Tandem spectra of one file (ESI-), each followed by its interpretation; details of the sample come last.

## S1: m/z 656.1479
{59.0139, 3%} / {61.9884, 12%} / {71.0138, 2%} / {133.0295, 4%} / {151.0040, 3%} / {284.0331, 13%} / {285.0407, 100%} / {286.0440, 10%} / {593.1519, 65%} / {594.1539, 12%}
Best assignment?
Unassigned. CE 27.5.

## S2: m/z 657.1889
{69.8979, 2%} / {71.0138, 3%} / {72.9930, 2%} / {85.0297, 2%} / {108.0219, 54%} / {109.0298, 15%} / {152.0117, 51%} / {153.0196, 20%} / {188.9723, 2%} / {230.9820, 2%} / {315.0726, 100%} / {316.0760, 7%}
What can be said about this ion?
No confident match or formula. CE 27.5.

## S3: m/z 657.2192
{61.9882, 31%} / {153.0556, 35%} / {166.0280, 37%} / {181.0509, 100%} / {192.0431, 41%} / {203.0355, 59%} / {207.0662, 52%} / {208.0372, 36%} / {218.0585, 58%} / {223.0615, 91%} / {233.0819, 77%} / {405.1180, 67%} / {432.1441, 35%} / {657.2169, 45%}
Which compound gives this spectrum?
Ion formula C33H37O14-; adduct and structure open. Likely class: Furanoid lignans. Confidence 0.99. CE 27.5.
Assigned peaks: 657.2169 precursor; 432.1441 C22H24O9-•; 233.0819 C13H13O4-; 223.0615 C11H11O5-; 218.0585 C12H10O4-•; 207.0662 C11H11O4-; 203.0355 C11H7O4-; 192.0431 C10H8O4-•; 181.0509 C9H9O4-; 166.0280 C8H6O4-•; 153.0556 C8H9O3-

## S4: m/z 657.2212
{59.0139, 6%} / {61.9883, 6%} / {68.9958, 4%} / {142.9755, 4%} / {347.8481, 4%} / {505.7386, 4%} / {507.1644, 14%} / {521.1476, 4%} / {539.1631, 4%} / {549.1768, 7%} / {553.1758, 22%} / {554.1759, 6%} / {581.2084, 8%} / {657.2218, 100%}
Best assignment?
No annotation. CE 27.5.

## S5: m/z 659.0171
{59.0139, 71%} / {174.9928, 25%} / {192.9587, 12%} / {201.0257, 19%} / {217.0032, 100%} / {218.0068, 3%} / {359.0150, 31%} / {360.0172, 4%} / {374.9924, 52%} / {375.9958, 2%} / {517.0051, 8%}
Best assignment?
No annotation. CE 27.5.

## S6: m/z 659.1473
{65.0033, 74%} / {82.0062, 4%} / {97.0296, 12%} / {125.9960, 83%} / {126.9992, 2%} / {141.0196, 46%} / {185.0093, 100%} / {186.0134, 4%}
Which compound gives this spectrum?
Formula C27H32O19 ([M-H]-), rings plus double bonds: 12. No structure assigned. CE 27.5.
Assigned peaks: 185.0093 C7H5O6-; 141.0196 C6H5O4-; 97.0296 C5H5O2-; 65.0033 C4HO-

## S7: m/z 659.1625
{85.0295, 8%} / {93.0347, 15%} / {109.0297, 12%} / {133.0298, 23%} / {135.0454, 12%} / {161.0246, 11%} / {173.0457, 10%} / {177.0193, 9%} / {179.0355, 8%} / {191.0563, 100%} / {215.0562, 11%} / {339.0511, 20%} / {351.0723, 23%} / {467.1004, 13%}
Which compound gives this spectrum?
C31H31O16-; most likely C31H32O16 as [M-H]-. No structure assigned. Likely class: Organooxygen compounds. Confidence 0.98. CE 27.5.
Assigned peaks: 467.1004 C24H19O10-; 351.0723 C16H15O9-; 339.0511 C18H11O7-; 215.0562 C9H11O6-; 191.0563 C7H11O6-; 179.0355 C9H7O4-; 177.0193 C9H5O4-; 173.0457 C7H9O5-; 161.0246 C9H5O3-; 135.0454 C8H7O2-; 133.0298 C8H5O2-; 109.0297 C6H5O2-; 93.0347 C6H5O-; 85.0295 C4H5O2-

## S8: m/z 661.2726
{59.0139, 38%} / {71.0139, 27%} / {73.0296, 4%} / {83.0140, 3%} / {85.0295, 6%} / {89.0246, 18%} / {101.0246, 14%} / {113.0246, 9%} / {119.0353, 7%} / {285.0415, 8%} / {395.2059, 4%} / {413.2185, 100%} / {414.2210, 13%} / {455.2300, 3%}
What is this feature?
C30H45O16-; most likely C30H46O16 as [M-H]-. No structure assigned. Confidence 0.93. CE 27.5.
Assigned peaks: 413.2185 C21H33O8-; 285.0415 C15H9O6-; 119.0353 C4H7O4-; 113.0246 C5H5O3-; 101.0246 C4H5O3-; 89.0246 C3H5O3-; 85.0295 C4H5O2-; 73.0296 C3H5O2-; 71.0139 C3H3O2-; 59.0139 C2H3O2-

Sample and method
Study organism: Platycodon grandiflorus
Acquired on: Q Exactive
Data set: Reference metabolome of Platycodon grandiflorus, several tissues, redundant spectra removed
